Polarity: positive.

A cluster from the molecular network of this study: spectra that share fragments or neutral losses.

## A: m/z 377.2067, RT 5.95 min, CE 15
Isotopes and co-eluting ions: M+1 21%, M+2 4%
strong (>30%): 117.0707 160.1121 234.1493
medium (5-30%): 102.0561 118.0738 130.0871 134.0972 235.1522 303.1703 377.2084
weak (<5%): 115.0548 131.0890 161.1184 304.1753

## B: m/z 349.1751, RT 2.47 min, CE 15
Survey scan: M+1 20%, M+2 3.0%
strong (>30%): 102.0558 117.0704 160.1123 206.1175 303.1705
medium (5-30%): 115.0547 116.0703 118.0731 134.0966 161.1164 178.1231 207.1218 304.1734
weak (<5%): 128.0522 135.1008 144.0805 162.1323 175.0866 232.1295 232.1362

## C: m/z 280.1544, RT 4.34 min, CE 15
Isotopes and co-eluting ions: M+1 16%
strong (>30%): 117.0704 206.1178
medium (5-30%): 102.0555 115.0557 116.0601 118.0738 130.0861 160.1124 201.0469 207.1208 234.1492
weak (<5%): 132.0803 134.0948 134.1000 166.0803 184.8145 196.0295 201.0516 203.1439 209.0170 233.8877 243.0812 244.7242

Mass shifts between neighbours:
A - B: 28.0315 (+C2H4)
A - C: 97.0523 (+C5H7NO)

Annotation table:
A: [M+H]+, C20H28N2O5, CCOC(=O)C(CCc1ccccc1)NC(C)C(=O)N1CCCC1C(=O)O, Enalapril [level 2]
B: Enalaprilat, C18H24N2O5, [M+H]+, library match (level 2). SMILES C(CCc1ccccc1)(NC(C)C(=O)N1CCCC1C(=O)O)C(=O)O Ambiguous: CC(NC(CCc1ccccc1)C(=O)O)C(=O)C1CCCN1C(=O)O fits too. Belongs to Organic acids and derivatives / Carboxylic acids and derivatives.
C: The ion is C15H22NO4+. Likely class: Carboxylic acids and derivatives.
